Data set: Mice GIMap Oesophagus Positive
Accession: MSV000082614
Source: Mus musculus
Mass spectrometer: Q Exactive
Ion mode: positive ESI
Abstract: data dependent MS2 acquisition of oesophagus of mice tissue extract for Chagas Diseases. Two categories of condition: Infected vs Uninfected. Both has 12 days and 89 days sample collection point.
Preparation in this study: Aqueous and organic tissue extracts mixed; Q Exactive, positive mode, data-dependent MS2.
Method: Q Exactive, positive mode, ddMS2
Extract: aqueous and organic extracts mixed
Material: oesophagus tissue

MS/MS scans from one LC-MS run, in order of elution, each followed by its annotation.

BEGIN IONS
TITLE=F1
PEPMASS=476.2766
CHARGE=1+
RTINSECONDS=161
476.2787 12 C23H43NO7P+ precursor
335.2577 100 C21H35O3+ (loss of C2H8NO4P)
335.2212 14 C20H31O4+ (loss of C3H12NO3P)
261.2213 11 C18H29O+
129.0547 18 C6H9O3+
113.0597 8 C6H9O2+
107.0855 13 C8H11+
105.0699 10 C8H9+
98.9842 8 H4O4P+
95.0855 21 C7H11+
93.0699 26 C7H9+
91.0542 14 C7H7+
81.0699 29 C6H9+
79.0543 22 C6H7+
67.0544 31 C5H7+
62.0603 22 C2H8NO+
57.0338 8 C3H5O+
55.0546 8 C4H7+
END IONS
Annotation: LPE 18:3, C23H42NO7P, [M+H]+; lysophosphatidylethanolamine by its class-specific fragments.

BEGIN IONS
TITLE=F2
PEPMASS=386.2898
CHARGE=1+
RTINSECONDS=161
386.2910 67 C21H40NO5+ precursor
344.9241 8
203.0273 23
177.0116 9
144.1019 4
109.1012 7 C8H13+
95.0855 12 C7H11+
93.0698 5 C7H9+
91.0542 5 C7H7+
85.0284 100 C4H5O2+
83.0855 4 C6H11+
81.0699 11 C6H9+
79.0542 5 C6H7+
69.0700 5 C5H9+
67.0543 13 C5H7+
60.0810 12 C3H10N+
57.0338 4 C3H5O+
55.0546 6 C4H7+
END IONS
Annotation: CAR 14:1;O, C21H39NO5, [M+H]+; acylcarnitine by its class-specific fragments. Only the carbons, unsaturation and extra oxygens of the chain are known.

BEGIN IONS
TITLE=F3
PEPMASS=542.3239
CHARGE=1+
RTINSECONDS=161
542.3242 14 C28H49NO7P+ precursor
184.0732 100 C5H15NO4P+
124.9997 30 C2H6O4P+
104.1069 55 C5H14NO+
98.9841 4
86.0963 48 C5H12N+
71.0729 5
60.0810 14 C3H10N+
END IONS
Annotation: Fragments are those of a lysophosphatidylcholine. Mass fits LPC 20:5, C28H48NO7P, as [M+H]+.

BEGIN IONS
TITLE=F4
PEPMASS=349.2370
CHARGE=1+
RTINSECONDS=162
349.2375 100 C21H33O4+ precursor
275.2006 57 C18H27O2+ (loss of C3H6O2)
257.1901 36 C18H25O+ (loss of C3H8O3)
145.1011 41 C11H13+
133.1012 31 C10H13+
131.0855 31 C10H11+
119.0856 40 C9H11+
107.0855 36 C8H11+
107.0491 29 C7H7O+
105.0699 60 C8H9+
95.0855 35 C7H11+
93.0699 49 C7H9+
91.0542 54 C7H7+
81.0699 60 C6H9+
79.0543 58 C6H7+
69.0700 27 C5H9+
67.0544 52 C5H7+
55.0546 30 C4H7+
END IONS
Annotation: Composition C21H33O4+; not identified further. Confidence 1.00.

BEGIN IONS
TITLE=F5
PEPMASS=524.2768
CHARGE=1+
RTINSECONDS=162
383.2578 100 C25H35O3+ (loss of C2H8NO4P)
309.2209 24 C22H29O+
145.1012 18 C11H13+
143.0854 20 C11H11+
131.0856 33 C10H11+
129.0697 29 C10H9+
129.0547 21 C6H9O3+
119.0856 30 C9H11+
117.0699 39 C9H9+
105.0699 50 C8H9+
98.9842 24 H4O4P+
95.0855 25 C7H11+
93.0699 48 C7H9+
91.0542 93 C7H7+
81.0699 34 C6H9+
79.0543 52 C6H7+
67.0544 57 C5H7+
62.0603 41 C2H8NO+
END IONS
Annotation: C27H43NO7P+ fits the precursor and fragments; [M+H]+ of C27H42NO7P. Structure not assigned.

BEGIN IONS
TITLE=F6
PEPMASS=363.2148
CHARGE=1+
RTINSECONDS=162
363.2146 100 C21H31O5+ precursor
345.2053 6 C21H29O4+ (loss of H2O)
313.1797 5 C20H25O3+ (loss of CH6O2)
131.0857 6 C10H11+
121.0648 6 C8H9O+
119.0856 5 C9H11+
117.0699 7 C9H9+
107.0492 10 C7H7O+
105.0700 8 C8H9+
101.0598 8 C5H9O2+
95.0855 6 C7H11+
93.0699 9 C7H9+
91.0543 10 C7H7+
81.0700 9 C6H9+
79.0543 11 C6H7+
71.0856 9 C5H11+
67.0544 10 C5H7+
55.0546 7 C4H7+
END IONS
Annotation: Formula only (level 4): ion C21H31O5+; adduct uncertain.

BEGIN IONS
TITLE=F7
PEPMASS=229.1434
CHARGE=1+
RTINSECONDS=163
229.1431 57 C12H21O4+ precursor
173.1173 15 C9H17O3+ (loss of C3H4O)
155.1066 23 C9H15O2+ (loss of C3H6O2)
137.0961 5 C9H13O+ (loss of C3H8O3)
119.0856 8 C9H11+ (loss of C3H10O4)
111.0804 4
109.1012 92 C8H13+ (loss of C4H8O4)
95.0855 7 C7H11+ (loss of C5H10O4)
93.0699 5 C7H9+ (loss of C5H12O4)
91.0542 8 C7H7+ (loss of C5H14O4)
85.0648 4
83.0855 7 C6H11+ (loss of C6H10O4)
81.0699 16 C6H9+ (loss of C6H12O4)
71.0492 4
67.0544 100 C5H7+ (loss of C7H14O4)
59.0494 5 C3H7O+ (loss of C9H14O3)
57.0338 19 C3H5O+ (loss of C9H16O3)
55.0545 9 C4H7+ (loss of C8H14O4)
END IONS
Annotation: Composition C12H21O4+; not identified further. Confidence 1.00.

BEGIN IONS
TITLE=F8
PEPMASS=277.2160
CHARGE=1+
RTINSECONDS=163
277.2160 100 C18H29O2+ precursor
259.2058 11 C18H27O+ (loss of H2O)
149.1325 10 C11H17+ (loss of C7H12O2)
135.1168 14 C10H15+ (loss of C8H14O2)
121.1011 15 C9H13+ (loss of C9H16O2)
119.0855 11 C9H11+ (loss of C9H18O2)
107.0855 23 C8H11+ (loss of C10H18O2)
105.0699 14 C8H9+ (loss of C10H20O2)
95.0855 18 C7H11+ (loss of C11H18O2)
95.0491 9 C6H7O+ (loss of C12H22O)
93.0699 43 C7H9+ (loss of C11H20O2)
91.0542 19 C7H7+ (loss of C11H22O2)
81.0699 28 C6H9+ (loss of C12H20O2)
79.0542 32 C6H7+ (loss of C12H22O2)
71.0856 11 C5H11+
69.0700 10 C5H9+
67.0543 28 C5H7+
55.0545 12 C4H7+
END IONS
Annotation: Composition C18H29O2+; not identified further. Confidence 1.00.

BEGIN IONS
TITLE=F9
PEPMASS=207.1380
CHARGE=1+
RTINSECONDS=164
207.1377 59 C13H19O2+ precursor
189.1275 16 C13H17O+ (loss of H2O)
171.1169 23 C13H15+ (loss of 2 H2O)
147.1169 60 C11H15+ (loss of C2H4O2)
147.0805 17 C10H11O+ (loss of C3H8O)
133.1012 22 C10H13+ (loss of C3H6O2)
133.0649 20 C9H9O+ (loss of C4H10O)
129.0699 16 C10H9+ (loss of C3H10O2)
119.0856 27 C9H11+ (loss of C4H8O2)
107.0856 14 C8H11+ (loss of C5H8O2)
105.0699 44 C8H9+ (loss of C5H10O2)
95.0856 14 C7H11+ (loss of C6H8O2)
95.0492 20 C6H7O+ (loss of C7H12O)
93.0699 100 C7H9+ (loss of C6H10O2)
91.0542 60 C7H7+ (loss of C6H12O2)
81.0699 30 C6H9+ (loss of C7H10O2)
79.0543 50 C6H7+ (loss of C7H12O2)
67.0544 30 C5H7+ (loss of C8H12O2)
END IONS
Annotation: Composition C13H19O2+; not identified further. Confidence 1.00.

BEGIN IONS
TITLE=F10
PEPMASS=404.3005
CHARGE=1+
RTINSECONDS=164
351.2529 100 C21H35O4+ (loss of 2 H2O + NH3)
277.2163 39 C18H29O2+ (loss of C3H13NO4)
245.1384 20 C12H21O5+ (loss of C9H21NO)
229.1435 39 C12H21O4+ (loss of C9H21NO2)
227.1278 40
173.1173 25 C9H17O3+
125.0962 27 C8H13O+
109.1013 28 C8H13+
107.0855 25 C8H11+
99.0805 18 C6H11O+
97.1012 34 C7H13+
95.0856 23 C7H11+
93.0699 25 C7H9+
81.0699 43 C6H9+
79.0543 24 C6H7+
71.0856 36 C5H11+
67.0544 47 C5H7+
55.0546 29 C4H7+
END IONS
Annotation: Likely formula C21H38O6 ([M+NH4]+, ion C21H42NO6+). Confidence 0.97.

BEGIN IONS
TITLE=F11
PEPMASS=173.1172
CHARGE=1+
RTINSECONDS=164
173.1176 53 C9H17O3+ precursor
145.1012 4
131.0856 8
117.0910 31 C6H13O2+ (loss of C3H4O)
117.0700 5
109.1012 11 C8H13+ (loss of CH2O2 + H2O)
99.0805 42 C6H11O+ (loss of C3H6O2)
95.0856 3
91.0543 3
89.0597 11 C4H9O2+ (loss of C5H8O)
87.0441 4 C4H7O2+ (loss of C5H10O)
81.0700 4
75.0441 5 C3H7O2+ (loss of C6H10O)
71.0856 100 C5H11+ (loss of C4H6O3)
71.0493 5 C4H7O+ (loss of C5H10O2)
67.0544 15 C5H7+ (loss of C4H10O3)
57.0338 51 C3H5O+ (loss of C6H12O2)
55.0546 4
END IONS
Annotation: Composition C9H17O3+; not identified further. Confidence 0.99.

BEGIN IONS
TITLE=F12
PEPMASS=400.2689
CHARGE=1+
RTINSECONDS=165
129.0548 39 C6H9O3+
121.0647 43 C8H9O+
117.0698 50 C9H9+
107.0493 62 C7H7O+
105.0700 71 C8H9+
101.0598 47 C5H9O2+
95.0855 48 C7H11+
95.0492 52 C6H7O+
93.0699 73 C7H9+
91.0543 84 C7H7+
83.0492 42 C5H7O+
81.0699 76 C6H9+
81.0336 77 C5H5O+
79.0543 88 C6H7+
71.0856 54 C5H11+
71.0493 39 C4H7O+
67.0544 100 C5H7+
55.0546 58 C4H7+
END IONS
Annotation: Likely formula C21H34O6 ([M+NH4]+, ion C21H38NO6+). Confidence 0.91.

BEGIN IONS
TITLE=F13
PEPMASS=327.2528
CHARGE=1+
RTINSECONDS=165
295.2265 38 C18H31O3+ (loss of CH4O)
291.1954 63
277.2162 98 C18H29O2+ (loss of CH6O2)
119.0855 39 C9H11+
111.0803 47 C7H11O+
109.1012 46 C8H13+
107.0855 42 C8H11+
105.0698 30 C8H9+
95.0855 85 C7H11+
93.0698 64 C7H9+
91.0542 42 C7H7+
83.0855 30 C6H11+
81.0699 100 C6H9+
79.0542 53 C6H7+
69.0700 41 C5H9+
67.0543 86 C5H7+
55.0545 66 C4H7+
55.0182 58 C3H3O+
END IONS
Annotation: Likely formula C19H34O4 ([M+H]+, ion C19H35O4+). Class: Fatty Acyls. Confidence 0.80.

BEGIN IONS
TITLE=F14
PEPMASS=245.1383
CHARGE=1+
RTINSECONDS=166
245.1380 100 C12H21O5+ precursor
227.1275 27 C12H19O4+ (loss of H2O)
189.1122 45 C9H17O4+ (loss of C3H4O)
171.1016 36 C9H15O3+ (loss of C3H6O2)
135.0804 7 C9H11O+ (loss of C3H10O4)
125.0961 70 C8H13O+ (loss of C4H8O4)
107.0855 25 C8H11+ (loss of C4H10O5)
97.1012 82 C7H13+ (loss of C5H8O5)
93.0699 8 C7H9+ (loss of C5H12O5)
83.0855 33 C6H11+ (loss of C6H10O5)
81.0699 16 C6H9+ (loss of C6H12O5)
79.0543 18 C6H7+ (loss of C6H14O5)
69.0700 11 C5H9+ (loss of C7H12O5)
69.0336 7 C4H5O+ (loss of C8H16O4)
67.0544 20 C5H7+ (loss of C7H14O5)
57.0338 20 C3H5O+ (loss of C9H16O4)
55.0546 63 C4H7+ (loss of C8H14O5)
55.0182 5 C3H3O+ (loss of C9H18O4)
END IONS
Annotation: Composition C12H21O5+; not identified further. Confidence 1.00.

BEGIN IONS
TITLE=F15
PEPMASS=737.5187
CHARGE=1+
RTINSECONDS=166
351.2529 72 C21H35O4+
277.2163 31 C18H29O2+
229.1434 48 C12H21O4+
119.0856 25 C9H11+
109.1012 51 C8H13+
107.0856 32 C8H11+
105.0699 32 C8H9+
97.1012 25 C7H13+
95.0855 41 C7H11+
93.0699 51 C7H9+
91.0542 38 C7H7+
83.0855 20 C6H11+
81.0699 71 C6H9+
79.0543 46 C6H7+
71.0856 24 C5H11+
69.0700 29 C5H9+
67.0544 100 C5H7+
55.0546 42 C4H7+
END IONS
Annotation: Composition C42H73O10+; not identified further. Confidence 0.93.

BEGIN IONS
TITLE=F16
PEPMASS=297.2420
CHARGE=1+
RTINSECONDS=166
279.2315 65 C18H31O2+ (loss of H2O)
261.2214 17 C18H29O+ (loss of 2 H2O)
135.1168 21 C10H15+ (loss of C8H18O3)
133.0649 19 C9H9O+ (loss of C9H24O2)
121.1011 25 C9H13+ (loss of C9H20O3)
109.1012 31 C8H13+ (loss of C10H20O3)
107.0855 26 C8H11+ (loss of C10H22O3)
95.0855 77 C7H11+
95.0492 16 C6H7O+
93.0699 42 C7H9+
91.0542 23 C7H7+
83.0855 28 C6H11+
81.0699 100 C6H9+
79.0542 37 C6H7+
69.0700 33 C5H9+
67.0543 97 C5H7+
57.0702 42 C4H9+
55.0546 33 C4H7+
END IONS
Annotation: Composition C18H33O3+; not identified further. Class: Fatty Acyls. Confidence 1.00.

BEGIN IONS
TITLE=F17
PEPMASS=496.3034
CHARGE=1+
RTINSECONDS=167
435.2500 26 C21H40O7P+ (loss of C2H7NO)
355.2839 100 C21H39O4+ (loss of C2H8NO4P)
337.2735 32 C21H37O3+ (loss of C2H10NO5P)
263.2370 18 C18H31O+
155.0103 13 C3H8O5P+
109.1011 19 C8H13+
104.1070 10 C5H14NO+
98.9842 24 H4O4P+
97.1012 11 C7H13+
95.0855 30 C7H11+
83.0855 15 C6H11+
81.0699 34 C6H9+
71.0856 11 C5H11+
69.0700 23 C5H9+
67.0544 29 C5H7+
62.0603 22 C2H8NO+
57.0702 14 C4H9+
55.0546 16 C4H7+
END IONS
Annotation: Composition C23H47NO8P+; not identified further. Class: Glycerophospholipids. Confidence 1.00.

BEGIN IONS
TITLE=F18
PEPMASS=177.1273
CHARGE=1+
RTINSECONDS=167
177.1273 93 C12H17O+ precursor
159.1167 62 C12H15+ (loss of H2O)
149.1324 14 C11H17+ (loss of CO)
149.0961 13 C10H13O+ (loss of C2H4)
149.0233 37
133.1011 25 C10H13+ (loss of C2H4O)
131.0855 42 C10H11+ (loss of C2H6O)
117.0698 43 C9H9+ (loss of C3H8O)
107.0855 15 C8H11+ (loss of C4H6O)
107.0491 20 C7H7O+ (loss of C5H10)
105.0699 21 C8H9+ (loss of C4H8O)
95.0855 10 C7H11+ (loss of C5H6O)
95.0491 14 C6H7O+ (loss of C6H10)
93.0699 100 C7H9+ (loss of C5H8O)
91.0542 53 C7H7+ (loss of C5H10O)
81.0699 42 C6H9+ (loss of C6H8O)
79.0542 48 C6H7+ (loss of C6H10O)
67.0543 32 C5H7+ (loss of C7H10O)
END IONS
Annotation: Composition C12H17O+; not identified further. Confidence 1.00.

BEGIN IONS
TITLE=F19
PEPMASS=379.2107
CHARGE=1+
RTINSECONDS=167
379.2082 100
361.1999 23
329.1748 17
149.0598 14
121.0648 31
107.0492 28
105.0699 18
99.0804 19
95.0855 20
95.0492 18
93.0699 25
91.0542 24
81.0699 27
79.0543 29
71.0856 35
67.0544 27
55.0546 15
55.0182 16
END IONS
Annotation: No annotation.

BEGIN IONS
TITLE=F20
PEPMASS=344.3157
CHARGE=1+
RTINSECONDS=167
326.3052 4
308.2946 28 C20H38NO+ (loss of 2 H2O)
306.2787 3
278.2844 4 C19H36N+ (loss of CH6O3)
95.0855 4 C7H11+
93.0699 4
82.0652 3
81.0699 6 C6H9+
79.0543 4 C6H7+
71.0856 3
69.0700 4 C5H9+
67.0544 17 C5H7+
60.0447 100 C2H6NO+
57.0702 4
55.0546 4 C4H7+
END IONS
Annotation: Likely formula C20H41NO3 ([M+H]+, ion C20H42NO3+). Confidence 0.97.

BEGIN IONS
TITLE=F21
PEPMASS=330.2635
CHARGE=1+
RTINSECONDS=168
295.2265 35 C18H31O3+ (loss of H2O + NH3)
277.2161 100 C18H29O2+ (loss of 2 H2O + NH3)
189.1121 90 C9H17O4+ (loss of C9H19N)
171.1015 72 C9H15O3+ (loss of C9H21NO)
151.1116 17 C10H15O+ (loss of C8H21NO3)
125.0960 74 C8H13O+
107.0855 27 C8H11+
99.0804 15 C6H11O+
97.1012 90 C7H13+
95.0855 14 C7H11+
93.0699 16 C7H9+
83.0855 37 C6H11+
81.0699 28 C6H9+
79.0542 21 C6H7+
71.0856 30 C5H11+
69.0700 15 C5H9+
67.0543 30 C5H7+
55.0545 60 C4H7+
END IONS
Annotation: Composition C18H36NO4+; not identified further. Class: Fatty Acyls. Confidence 1.00.

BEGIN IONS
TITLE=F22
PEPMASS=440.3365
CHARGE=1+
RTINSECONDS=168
440.3366 80 C25H46NO5+ precursor
144.1020 5 C7H14NO2+
109.1012 3
95.0855 7 C7H11+
93.0699 4 C7H9+
85.0284 100 C4H5O2+
81.0699 9 C6H9+
79.0543 4
69.0700 5 C5H9+
67.0544 9 C5H7+
60.0811 14 C3H10N+
55.0546 4
END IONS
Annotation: Level 3: CAR 18:2;O | C25H45NO5 | [M+H]+.

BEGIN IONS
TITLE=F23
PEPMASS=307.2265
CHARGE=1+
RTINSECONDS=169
307.2264 100 C19H31O3+ precursor
275.2004 68 C18H27O2+ (loss of CH4O)
163.1117 20 C11H15O+ (loss of C8H16O2)
151.1117 71 C10H15O+ (loss of C9H16O2)
131.0855 19 C10H11+ (loss of C9H20O3)
119.0855 26 C9H11+ (loss of C10H20O3)
107.0855 32 C8H11+
105.0699 33 C8H9+
95.0855 38 C7H11+
95.0491 65 C6H7O+
93.0699 36 C7H9+
91.0542 35 C7H7+
81.0699 50 C6H9+
81.0335 22 C5H5O+
79.0543 37 C6H7+
71.0856 23 C5H11+
67.0544 46 C5H7+
55.0546 31 C4H7+
END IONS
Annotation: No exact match. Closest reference: FA 18:3;O2 ([M+H-H2O]+ 293.2111), shifted by +14.0157 (+CH2). That gives C19H31O3+. Most simply one more CH2 (methylated form or homolog), position undetermined. The formula is firmer than the structure.

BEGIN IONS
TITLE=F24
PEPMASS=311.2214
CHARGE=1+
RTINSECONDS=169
293.2109 100 C18H29O3+ (loss of H2O)
275.2005 38 C18H27O2+ (loss of 2 H2O)
156.0767 26
156.0114 18
121.1011 19 C9H13+ (loss of C9H18O4)
109.1012 18 C8H13+
108.0443 20
107.0856 19 C8H11+
95.0855 38 C7H11+
93.0699 29 C7H9+
91.0532 21 C7H7+
83.0845 20
81.0689 39 C6H9+
79.0533 23 C6H7+
71.0847 17 C5H11+
69.0691 26 C5H9+
67.0535 36 C5H7+
55.0538 32 C4H7+
END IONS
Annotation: Composition C18H31O4+; not identified further. Confidence 1.00.

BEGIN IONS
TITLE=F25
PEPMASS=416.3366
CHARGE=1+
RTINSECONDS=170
416.3364 27 C23H46NO5+ precursor
120.0888 56
119.0855 100 C9H11+
91.0542 7 C7H7+
85.0284 45 C4H5O2+
60.0810 4 C3H10N+
END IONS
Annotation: Lipid: CAR 16:0;O (C23H45NO5, [M+H]+). The places of the oxygens and of any double bond are not determined.

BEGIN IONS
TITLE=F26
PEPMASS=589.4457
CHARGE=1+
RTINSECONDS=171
589.4462 34 C36H61O6+ precursor
277.2162 100 C18H29O2+
151.1118 33 C10H15O+
125.0961 41 C8H13O+
119.0856 39 C9H11+
107.0855 45 C8H11+
105.0699 48 C8H9+
97.1012 60 C7H13+
95.0855 62 C7H11+
93.0699 71 C7H9+
91.0542 50 C7H7+
83.0855 42 C6H11+
81.0699 90 C6H9+
79.0543 61 C6H7+
71.0856 51 C5H11+
69.0700 45 C5H9+
67.0544 95 C5H7+
55.0546 88 C4H7+
END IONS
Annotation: Composition C36H61O6+; not identified further. Confidence 0.99.

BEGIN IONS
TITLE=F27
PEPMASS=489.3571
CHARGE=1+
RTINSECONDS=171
489.3576 100 C30H49O5+ precursor
471.3467 57 C30H47O4+ (loss of H2O)
453.3363 26 C30H45O3+ (loss of 2 H2O)
145.1012 18 C11H13+
131.0856 23 C10H11+
119.0855 26 C9H11+
109.1012 18 C8H13+
107.0855 21 C8H11+
105.0699 35 C8H9+
95.0855 42 C7H11+
93.0699 39 C7H9+
91.0542 30 C7H7+
83.0855 17 C6H11+
81.0699 67 C6H9+
79.0543 30 C6H7+
69.0700 31 C5H9+
67.0544 61 C5H7+
55.0546 36 C4H7+
END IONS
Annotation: Composition C30H49O5+; not identified further. Confidence 0.99.

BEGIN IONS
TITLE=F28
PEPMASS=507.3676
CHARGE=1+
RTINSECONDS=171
489.3578 41 C30H49O5+ (loss of H2O)
295.2266 38 C18H31O3+
277.2163 56 C18H29O2+
133.1012 30 C10H13+
121.1011 30 C9H13+
119.0856 33 C9H11+
109.1012 27 C8H13+
107.0856 40 C8H11+
105.0699 49 C8H9+
95.0855 58 C7H11+
93.0699 59 C7H9+
91.0542 44 C7H7+
83.0855 28 C6H11+
81.0699 100 C6H9+
79.0543 58 C6H7+
69.0700 42 C5H9+
67.0544 89 C5H7+
55.0546 54 C4H7+
END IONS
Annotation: Composition C30H51O6+; not identified further. Confidence 0.98.

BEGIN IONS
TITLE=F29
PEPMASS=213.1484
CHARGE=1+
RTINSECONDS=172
195.1380 17 C12H19O2+ (loss of H2O)
159.1168 23 C12H15+ (loss of 3 H2O)
149.1325 55 C11H17+ (loss of CH2O2 + H2O)
135.1168 26 C10H15+ (loss of C2H6O3)
131.0856 15 C10H11+ (loss of C2H10O3)
121.1012 19 C9H13+ (loss of C3H8O3)
117.0698 14 C9H9+ (loss of C3H12O3)
107.0856 37 C8H11+ (loss of C4H10O3)
97.0648 17 C6H9O+ (loss of C6H12O2)
95.0855 27 C7H11+ (loss of C5H10O3)
93.0699 70 C7H9+ (loss of C5H12O3)
91.0542 21 C7H7+ (loss of C5H14O3)
83.0856 19 C6H11+ (loss of C6H10O3)
81.0699 100 C6H9+ (loss of C6H12O3)
79.0543 38 C6H7+ (loss of C6H14O3)
69.0700 23 C5H9+ (loss of C7H12O3)
67.0544 77 C5H7+ (loss of C7H14O3)
55.0546 21 C4H7+ (loss of C8H14O3)
END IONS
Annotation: Composition C12H21O3+; not identified further. Confidence 1.00.
